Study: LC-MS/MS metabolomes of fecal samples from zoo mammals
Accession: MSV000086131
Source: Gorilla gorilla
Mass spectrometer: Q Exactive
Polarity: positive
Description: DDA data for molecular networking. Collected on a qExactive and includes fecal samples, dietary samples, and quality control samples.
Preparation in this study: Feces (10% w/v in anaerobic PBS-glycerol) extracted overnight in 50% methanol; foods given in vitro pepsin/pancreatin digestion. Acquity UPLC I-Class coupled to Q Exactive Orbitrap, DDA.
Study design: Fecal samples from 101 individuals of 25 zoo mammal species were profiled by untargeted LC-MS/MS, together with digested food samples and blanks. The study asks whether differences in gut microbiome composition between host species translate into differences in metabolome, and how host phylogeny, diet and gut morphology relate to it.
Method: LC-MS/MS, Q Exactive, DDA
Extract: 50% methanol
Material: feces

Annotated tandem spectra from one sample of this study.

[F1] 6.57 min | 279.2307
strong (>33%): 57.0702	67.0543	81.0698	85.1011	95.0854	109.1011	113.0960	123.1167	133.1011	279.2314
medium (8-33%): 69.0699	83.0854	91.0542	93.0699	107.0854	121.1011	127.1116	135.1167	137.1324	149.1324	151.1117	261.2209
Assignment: Ion formula C18H31O2+; adduct and structure open. Confidence 1.00.
Peak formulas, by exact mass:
279.2314 = C18H31O2+ precursor
261.2209 = C18H29O+
151.1117 = C10H15O+
149.1324 = C11H17+
137.1324 = C10H17+
135.1167 = C10H15+
133.1011 = C10H13+
127.1116 = C8H15O+
123.1167 = C9H15+
121.1011 = C9H13+
113.0960 = C7H13O+
109.1011 = C8H13+
107.0854 = C8H11+
95.0854 = C7H11+
93.0699 = C7H9+
91.0542 = C7H7+
85.1011 = C6H13+
83.0854 = C6H11+
81.0698 = C6H9+
69.0699 = C5H9+
67.0543 = C5H7+
57.0702 = C4H9+

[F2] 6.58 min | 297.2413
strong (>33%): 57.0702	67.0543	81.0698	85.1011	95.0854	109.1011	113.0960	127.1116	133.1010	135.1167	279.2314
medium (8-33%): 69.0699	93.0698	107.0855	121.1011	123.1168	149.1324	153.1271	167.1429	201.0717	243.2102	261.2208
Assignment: Ion formula C18H33O3+; adduct and structure open. Confidence 1.00.
Peak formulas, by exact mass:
279.2314 = C18H31O2+
261.2208 = C18H29O+
243.2102 = C18H27+
167.1429 = C11H19O+
153.1271 = C10H17O+
149.1324 = C11H17+
135.1167 = C10H15+
133.1010 = C10H13+
127.1116 = C8H15O+
123.1168 = C9H15+
121.1011 = C9H13+
113.0960 = C7H13O+
109.1011 = C8H13+
107.0855 = C8H11+
95.0854 = C7H11+
93.0698 = C7H9+
85.1011 = C6H13+
81.0698 = C6H9+
69.0699 = C5H9+
67.0543 = C5H7+
57.0702 = C4H9+

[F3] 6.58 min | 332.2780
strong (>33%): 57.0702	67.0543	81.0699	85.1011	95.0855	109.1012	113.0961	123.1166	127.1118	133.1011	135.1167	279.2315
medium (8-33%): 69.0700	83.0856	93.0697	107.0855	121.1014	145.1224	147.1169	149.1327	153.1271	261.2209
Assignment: Likely formula C18H34O4 ([M+NH4]+, ion C18H38NO4+). Confidence 0.76.
Peak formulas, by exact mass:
279.2315 = C18H31O2+
261.2209 = C18H29O+
153.1271 = C10H17O+
149.1327 = C11H17+
147.1169 = C11H15+
145.1224 = C8H17O2+
135.1167 = C10H15+
133.1011 = C10H13+
127.1118 = C8H15O+
123.1166 = C9H15+
121.1014 = C9H13+
113.0961 = C7H13O+
109.1012 = C8H13+
107.0855 = C8H11+
95.0855 = C7H11+
93.0697 = C7H9+
85.1011 = C6H13+
83.0856 = C6H11+
81.0699 = C6H9+
69.0700 = C5H9+
67.0543 = C5H7+
57.0702 = C4H9+

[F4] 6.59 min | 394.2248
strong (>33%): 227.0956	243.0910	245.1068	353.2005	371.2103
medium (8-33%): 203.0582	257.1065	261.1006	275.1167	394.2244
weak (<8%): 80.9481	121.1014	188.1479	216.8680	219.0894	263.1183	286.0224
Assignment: Unassigned.

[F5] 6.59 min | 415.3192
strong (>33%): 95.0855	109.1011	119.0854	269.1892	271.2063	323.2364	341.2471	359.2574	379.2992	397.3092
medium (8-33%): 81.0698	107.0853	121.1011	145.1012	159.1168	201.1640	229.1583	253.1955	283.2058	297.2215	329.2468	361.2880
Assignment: Ion formula C27H43O3+; adduct and structure open. Confidence 0.98.
Peak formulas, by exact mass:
397.3092 = C27H41O2+
379.2992 = C27H39O+
361.2880 = C27H37+
359.2574 = C23H35O3+
341.2471 = C23H33O2+
329.2468 = C22H33O2+
297.2215 = C21H29O+
283.2058 = C20H27O+
271.2063 = C19H27O+
269.1892 = C19H25O+
253.1955 = C19H25+
229.1583 = C16H21O+
201.1640 = C15H21+
159.1168 = C12H15+
145.1012 = C11H13+
121.1011 = C9H13+
119.0854 = C9H11+
109.1011 = C8H13+
107.0853 = C8H11+
95.0855 = C7H11+
81.0698 = C6H9+

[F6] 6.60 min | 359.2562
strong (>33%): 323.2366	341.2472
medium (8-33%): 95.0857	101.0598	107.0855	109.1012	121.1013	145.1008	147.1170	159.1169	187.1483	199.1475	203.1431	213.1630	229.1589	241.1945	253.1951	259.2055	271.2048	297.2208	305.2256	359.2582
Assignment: Ion formula C23H35O3+; adduct and structure open. Confidence 0.97. May be an in-source fragment of F5.
Peak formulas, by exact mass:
359.2582 = C23H35O3+ precursor
341.2472 = C23H33O2+
323.2366 = C23H31O+
305.2256 = C23H29+
297.2208 = C21H29O+
271.2048 = C19H27O+
259.2055 = C18H27O+
253.1951 = C19H25+
241.1945 = C18H25+
229.1589 = C16H21O+
213.1630 = C16H21+
203.1431 = C14H19O+
199.1475 = C15H19+
187.1483 = C14H19+
159.1169 = C12H15+
147.1170 = C11H15+
145.1008 = C11H13+
121.1013 = C9H13+
109.1012 = C8H13+
107.0855 = C8H11+
101.0598 = C5H9O2+
95.0857 = C7H11+

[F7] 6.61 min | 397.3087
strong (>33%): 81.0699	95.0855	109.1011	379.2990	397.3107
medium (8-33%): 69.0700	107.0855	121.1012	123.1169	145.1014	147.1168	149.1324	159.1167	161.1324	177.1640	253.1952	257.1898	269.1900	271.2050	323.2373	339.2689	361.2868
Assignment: Ion formula C27H41O2+; adduct and structure open. Confidence 0.99. Possibly an in-source product of F5.
Peak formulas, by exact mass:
397.3107 = C27H41O2+ precursor
379.2990 = C27H39O+
339.2689 = C24H35O+
323.2373 = C23H31O+
271.2050 = C19H27O+
269.1900 = C19H25O+
257.1898 = C18H25O+
253.1952 = C19H25+
177.1640 = C13H21+
161.1324 = C12H17+
159.1167 = C12H15+
149.1324 = C11H17+
147.1168 = C11H15+
145.1014 = C11H13+
123.1169 = C9H15+
121.1012 = C9H13+
109.1011 = C8H13+
107.0855 = C8H11+
95.0855 = C7H11+
81.0699 = C6H9+
69.0700 = C5H9+

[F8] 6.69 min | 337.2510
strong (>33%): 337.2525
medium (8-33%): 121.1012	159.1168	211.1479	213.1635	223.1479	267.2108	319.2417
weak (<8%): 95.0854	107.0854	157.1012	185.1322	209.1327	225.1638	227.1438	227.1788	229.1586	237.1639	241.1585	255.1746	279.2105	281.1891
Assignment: Ion formula C24H33O+; adduct and structure open. Confidence 0.99.
Peak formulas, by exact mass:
337.2525 = C24H33O+ precursor
319.2417 = C24H31+
281.1891 = C20H25O+
279.2105 = C21H27+
267.2108 = C20H27+
255.1746 = C18H23O+
241.1585 = C17H21O+
237.1639 = C18H21+
229.1586 = C16H21O+
227.1788 = C17H23+
227.1438 = C16H19O+
225.1638 = C17H21+
223.1479 = C17H19+
213.1635 = C16H21+
211.1479 = C16H19+
209.1327 = C16H17+
185.1322 = C14H17+
159.1168 = C12H15+
157.1012 = C12H13+
121.1012 = C9H13+
107.0854 = C8H11+
95.0854 = C7H11+

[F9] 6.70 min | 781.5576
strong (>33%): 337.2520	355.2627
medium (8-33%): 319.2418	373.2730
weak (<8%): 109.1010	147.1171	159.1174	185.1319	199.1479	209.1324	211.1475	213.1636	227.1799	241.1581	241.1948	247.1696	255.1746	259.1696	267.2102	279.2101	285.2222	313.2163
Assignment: Ion formula C48H77O8+; adduct and structure open. Confidence 1.00.
Possible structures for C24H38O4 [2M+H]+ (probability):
Apocholic acid, CC(CCC(=O)O)C1CCC2=C3CCC4CC(O)CCC4(C)C3CC(O)C21C, p=30%
7alpha,12alpha-Dihydroxy-5beta-chol-3-en-24-oic Acid, CC(CCC(=O)O)C1CCC2C3C(O)CC4C=CCCC4(C)C3CC(O)C12C, p=4%
none of these, p=66%
Peak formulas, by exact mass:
373.2730 = C24H37O3+
355.2627 = C24H35O2+
337.2520 = C24H33O+
319.2418 = C24H31+
213.1636 = C16H21+

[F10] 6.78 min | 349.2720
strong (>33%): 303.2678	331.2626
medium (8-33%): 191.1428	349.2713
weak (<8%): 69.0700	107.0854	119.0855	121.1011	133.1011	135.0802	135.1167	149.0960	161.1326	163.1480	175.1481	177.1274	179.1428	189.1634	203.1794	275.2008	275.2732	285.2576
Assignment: Ion formula C22H37O3+; adduct and structure open. Confidence 1.00.
Possible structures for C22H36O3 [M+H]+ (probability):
CC=Cc1oc(CCCCCCCCCCCCC(=O)O)c(C)c1C (in silico), p=6%
CCCC=Cc1oc(CCCCCCCCCCC(=O)O)c(C)c1C, p=6%
none of these, p=88%
Peak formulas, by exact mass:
349.2713 = C22H37O3+ precursor
331.2626 = C22H35O2+
303.2678 = C21H35O+
203.1794 = C15H23+
191.1428 = C13H19O+
179.1428 = C12H19O+
177.1274 = C12H17O+
175.1481 = C13H19+
135.1167 = C10H15+
133.1011 = C10H13+
119.0855 = C9H11+
69.0700 = C5H9+

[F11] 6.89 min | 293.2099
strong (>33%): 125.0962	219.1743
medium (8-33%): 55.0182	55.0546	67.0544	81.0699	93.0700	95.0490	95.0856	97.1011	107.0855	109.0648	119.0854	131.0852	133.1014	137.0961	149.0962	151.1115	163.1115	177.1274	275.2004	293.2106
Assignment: Ion formula C18H29O3+; adduct and structure open. Confidence 1.00.
Peak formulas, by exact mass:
293.2106 = C18H29O3+ precursor
275.2004 = C18H27O2+
219.1743 = C15H23O+
177.1274 = C12H17O+
163.1115 = C11H15O+
151.1115 = C10H15O+
149.0962 = C10H13O+
137.0961 = C9H13O+
133.1014 = C10H13+
131.0852 = C10H11+
125.0962 = C8H13O+
119.0854 = C9H11+
109.0648 = C7H9O+
107.0855 = C8H11+
97.1011 = C7H13+
95.0856 = C7H11+
95.0490 = C6H7O+
93.0700 = C7H9+
81.0699 = C6H9+
67.0544 = C5H7+
55.0546 = C4H7+
55.0182 = C3H3O+

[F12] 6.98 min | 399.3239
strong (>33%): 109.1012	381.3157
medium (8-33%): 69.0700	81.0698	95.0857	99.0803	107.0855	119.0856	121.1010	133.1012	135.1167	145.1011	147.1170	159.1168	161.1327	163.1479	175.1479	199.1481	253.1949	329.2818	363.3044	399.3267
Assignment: Ion formula C27H43O2+; adduct and structure open. Confidence 1.00.
Peak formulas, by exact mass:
399.3267 = C27H43O2+ precursor
381.3157 = C27H41O+
363.3044 = C27H39+
253.1949 = C19H25+
199.1481 = C15H19+
175.1479 = C13H19+
163.1479 = C12H19+
161.1327 = C12H17+
159.1168 = C12H15+
147.1170 = C11H15+
145.1011 = C11H13+
135.1167 = C10H15+
133.1012 = C10H13+
121.1010 = C9H13+
119.0856 = C9H11+
109.1012 = C8H13+
107.0855 = C8H11+
99.0803 = C6H11O+
95.0857 = C7H11+
81.0698 = C6H9+
69.0700 = C5H9+

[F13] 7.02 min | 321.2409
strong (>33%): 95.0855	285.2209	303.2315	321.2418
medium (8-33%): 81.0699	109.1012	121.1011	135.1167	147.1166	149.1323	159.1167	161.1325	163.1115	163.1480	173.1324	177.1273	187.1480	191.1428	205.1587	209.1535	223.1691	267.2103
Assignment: Ion formula C20H33O3+; adduct and structure open. Confidence 1.00.
Peak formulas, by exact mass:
321.2418 = C20H33O3+ precursor
303.2315 = C20H31O2+
285.2209 = C20H29O+
267.2103 = C20H27+
223.1691 = C14H23O2+
209.1535 = C13H21O2+
205.1587 = C14H21O+
191.1428 = C13H19O+
187.1480 = C14H19+
177.1273 = C12H17O+
173.1324 = C13H17+
163.1480 = C12H19+
163.1115 = C11H15O+
161.1325 = C12H17+
159.1167 = C12H15+
149.1323 = C11H17+
147.1166 = C11H15+
135.1167 = C10H15+
121.1011 = C9H13+
109.1012 = C8H13+
95.0855 = C7H11+
81.0699 = C6H9+

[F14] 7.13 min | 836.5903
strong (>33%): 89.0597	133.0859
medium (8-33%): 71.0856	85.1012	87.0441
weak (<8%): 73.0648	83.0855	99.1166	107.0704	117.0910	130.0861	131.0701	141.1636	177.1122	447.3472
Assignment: Likely formula C40H82O16 ([M+NH4]+, ion C40H86NO16+). Confidence 0.91.
Possible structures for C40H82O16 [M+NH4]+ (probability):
CCCCCCCCCCOCCOCCOCCOCCOCCOCCOCCOCCOCCOCCOCCOCCOCCOCCOCCO, p=48%
none of these, p=52%
Peak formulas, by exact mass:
177.1122 = C8H17O4+
133.0859 = C6H13O3+
117.0910 = C6H13O2+
89.0597 = C4H9O2+
87.0441 = C4H7O2+
85.1012 = C6H13+
73.0648 = C4H9O+
71.0856 = C5H11+

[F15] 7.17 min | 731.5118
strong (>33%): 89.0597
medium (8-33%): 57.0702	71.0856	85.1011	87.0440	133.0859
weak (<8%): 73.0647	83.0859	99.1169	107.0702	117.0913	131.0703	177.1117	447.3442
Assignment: Ion formula C36H75O14+; adduct and structure open. Class: Organooxygen compounds. Confidence 0.95.
Peak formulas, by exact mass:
177.1117 = C8H17O4+
133.0859 = C6H13O3+
117.0913 = C6H13O2+
89.0597 = C4H9O2+
87.0440 = C4H7O2+
85.1011 = C6H13+
73.0647 = C4H9O+
71.0856 = C5H11+
57.0702 = C4H9+

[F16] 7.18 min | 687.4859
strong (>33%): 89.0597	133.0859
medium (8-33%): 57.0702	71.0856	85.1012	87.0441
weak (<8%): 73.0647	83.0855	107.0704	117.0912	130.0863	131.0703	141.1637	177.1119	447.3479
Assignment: Ion formula C34H71O13+; adduct and structure open. Confidence 0.96.
Peak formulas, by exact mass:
177.1119 = C8H17O4+
133.0859 = C6H13O3+
117.0912 = C6H13O2+
89.0597 = C4H9O2+
87.0441 = C4H7O2+
85.1012 = C6H13+
73.0647 = C4H9O+
71.0856 = C5H11+
57.0702 = C4H9+

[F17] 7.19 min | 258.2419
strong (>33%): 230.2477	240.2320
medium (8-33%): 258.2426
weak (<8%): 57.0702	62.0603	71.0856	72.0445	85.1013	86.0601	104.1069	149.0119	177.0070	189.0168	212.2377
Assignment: Likely formula C15H31NO2 ([M+H]+, ion C15H32NO2+). Confidence 0.92.
Possible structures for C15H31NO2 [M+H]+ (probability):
CCCCCCCCCCCCN(C=O)CCO (in silico), p=20%
none of these, p=80%
Peak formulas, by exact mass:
258.2426 = C15H32NO2+ precursor
240.2320 = C15H30NO+
230.2477 = C14H32NO+
212.2377 = C14H30N+
72.0445 = C3H6NO+
71.0856 = C5H11+
62.0603 = C2H8NO+
57.0702 = C4H9+

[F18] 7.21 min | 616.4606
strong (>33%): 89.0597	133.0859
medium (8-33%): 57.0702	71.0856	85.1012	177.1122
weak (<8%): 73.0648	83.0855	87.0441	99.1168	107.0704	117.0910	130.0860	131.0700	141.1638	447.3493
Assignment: Likely formula C30H62O11 ([M+NH4]+, ion C30H66NO11+). Confidence 0.99.
Possible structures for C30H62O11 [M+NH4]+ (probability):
CCCCCCCCCCOCCOCCOCCOCCOCCOCCOCCOCCOCCOCCO, p=46%
none of these, p=54%
Peak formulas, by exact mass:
177.1122 = C8H17O4+
133.0859 = C6H13O3+
89.0597 = C4H9O2+
87.0441 = C4H7O2+
85.1012 = C6H13+
71.0856 = C5H11+
57.0702 = C4H9+

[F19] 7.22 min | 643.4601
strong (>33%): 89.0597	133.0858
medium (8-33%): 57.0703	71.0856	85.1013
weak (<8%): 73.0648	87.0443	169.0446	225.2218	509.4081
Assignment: Likely formula C32H66O12 ([M+H]+, ion C32H67O12+). Class: Organooxygen compounds. Confidence 0.97.
Possible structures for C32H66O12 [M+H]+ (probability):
CCCCCCCCCCOCCOCCOCCOCCOCCOCCOCCOCCOCCOCCOCCO, p=49%
none of these, p=51%
Peak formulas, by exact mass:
133.0858 = C6H13O3+
89.0597 = C4H9O2+
87.0443 = C4H7O2+
85.1013 = C6H13+
73.0648 = C4H9O+
71.0856 = C5H11+
57.0703 = C4H9+

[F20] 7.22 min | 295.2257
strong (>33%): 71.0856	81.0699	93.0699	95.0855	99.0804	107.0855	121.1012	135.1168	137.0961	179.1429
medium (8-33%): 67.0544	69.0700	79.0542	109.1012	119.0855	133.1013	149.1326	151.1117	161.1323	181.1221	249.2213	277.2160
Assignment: Likely formula C18H30O3 ([M+H]+, ion C18H31O3+). Confidence 0.90.
Peak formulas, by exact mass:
277.2160 = C18H29O2+
249.2213 = C17H29O+
181.1221 = C11H17O2+
179.1429 = C12H19O+
161.1323 = C12H17+
151.1117 = C10H15O+
149.1326 = C11H17+
137.0961 = C9H13O+
135.1168 = C10H15+
133.1013 = C10H13+
121.1012 = C9H13+
119.0855 = C9H11+
109.1012 = C8H13+
107.0855 = C8H11+
99.0804 = C6H11O+
95.0855 = C7H11+
93.0699 = C7H9+
81.0699 = C6H9+
79.0542 = C6H7+
71.0856 = C5H11+
69.0700 = C5H9+
67.0544 = C5H7+

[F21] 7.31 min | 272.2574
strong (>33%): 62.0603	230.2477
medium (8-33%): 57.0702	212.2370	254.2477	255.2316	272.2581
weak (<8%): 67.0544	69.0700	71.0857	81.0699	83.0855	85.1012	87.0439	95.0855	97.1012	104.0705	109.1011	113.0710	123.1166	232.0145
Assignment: [M+H]+ of NAE 14:0, C16H33NO2 (rule-based lipid annotation).
Peak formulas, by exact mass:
272.2581 = C16H34NO2+ precursor
255.2316 = C16H31O2+
254.2477 = C16H32NO+
230.2477 = C14H32NO+
212.2370 = C14H30N+
109.1011 = C8H13+
95.0855 = C7H11+
87.0439 = C4H7O2+
85.1012 = C6H13+
81.0699 = C6H9+
71.0857 = C5H11+
62.0603 = C2H8NO+
57.0702 = C4H9+

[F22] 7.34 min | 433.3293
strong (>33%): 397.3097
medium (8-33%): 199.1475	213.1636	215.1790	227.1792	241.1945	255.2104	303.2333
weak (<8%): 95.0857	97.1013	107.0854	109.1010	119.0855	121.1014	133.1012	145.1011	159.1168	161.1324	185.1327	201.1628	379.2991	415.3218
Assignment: Ion formula C27H45O4+; adduct and structure open. Confidence 1.00.
Peak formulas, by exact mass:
415.3218 = C27H43O3+
397.3097 = C27H41O2+
379.2991 = C27H39O+
255.2104 = C19H27+
241.1945 = C18H25+
227.1792 = C17H23+
215.1790 = C16H23+
213.1636 = C16H21+
201.1628 = C15H21+
199.1475 = C15H19+
185.1327 = C14H17+
161.1324 = C12H17+
159.1168 = C12H15+
145.1011 = C11H13+
109.1010 = C8H13+
107.0854 = C8H11+
97.1013 = C7H13+
95.0857 = C7H11+

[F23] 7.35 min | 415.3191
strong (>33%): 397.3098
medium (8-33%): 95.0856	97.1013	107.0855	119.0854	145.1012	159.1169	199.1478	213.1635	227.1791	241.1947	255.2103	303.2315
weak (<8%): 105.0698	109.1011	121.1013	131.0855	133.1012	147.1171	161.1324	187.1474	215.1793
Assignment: Ion formula C27H43O3+; adduct and structure open. Class: Steroids and steroid derivatives. Confidence 1.00.
Peak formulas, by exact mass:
397.3098 = C27H41O2+
303.2315 = C20H31O2+
255.2103 = C19H27+
241.1947 = C18H25+
227.1791 = C17H23+
215.1793 = C16H23+
213.1635 = C16H21+
199.1478 = C15H19+
187.1474 = C14H19+
161.1324 = C12H17+
159.1169 = C12H15+
147.1171 = C11H15+
145.1012 = C11H13+
133.1012 = C10H13+
131.0855 = C10H11+
121.1013 = C9H13+
119.0854 = C9H11+
109.1011 = C8H13+
107.0855 = C8H11+
105.0698 = C8H9+
97.1013 = C7H13+
95.0856 = C7H11+

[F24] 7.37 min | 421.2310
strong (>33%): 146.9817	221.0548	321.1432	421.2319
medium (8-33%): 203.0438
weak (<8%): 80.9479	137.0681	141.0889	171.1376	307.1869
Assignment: Likely formula C18H39O7P ([M+Na]+, ion C18H39NaO7P+). Class: Organic phosphoric acids and derivatives. Confidence 1.00.
Possible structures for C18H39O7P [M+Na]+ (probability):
Tri(butoxyethyl)phosphate, CCCCOCCOP(=O)(OCCOCCCC)OCCOCCCC, p=17%
none of these, p=83%
Peak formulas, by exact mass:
421.2319 = C18H39NaO7P+ precursor
321.1432 = C12H27NaO6P+
221.0548 = C6H15NaO5P+
203.0438 = C6H13NaO4P+
171.1376 = C10H19O2+
146.9817 = C2H5NaO4P+

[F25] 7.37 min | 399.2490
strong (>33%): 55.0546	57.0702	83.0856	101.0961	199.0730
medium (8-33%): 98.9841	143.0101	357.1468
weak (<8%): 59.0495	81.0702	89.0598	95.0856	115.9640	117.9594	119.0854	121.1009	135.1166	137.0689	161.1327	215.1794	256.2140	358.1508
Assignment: Putatively Tri(butoxyethyl)phosphate (C18H39O7P, [M+H]+): CCCCOCCOP(=O)(OCCOCCCC)OCCOCCCC.
Peak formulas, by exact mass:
199.0730 = C6H16O5P+
143.0101 = C2H8O5P+
101.0961 = C6H13O+ (piece *CCOCCCC)
98.9841 = H4O4P+
89.0598 = C4H9O2+
83.0856 = C6H11+
59.0495 = C3H7O+
57.0702 = C4H9+ (piece *CCCC)
55.0546 = C4H7+
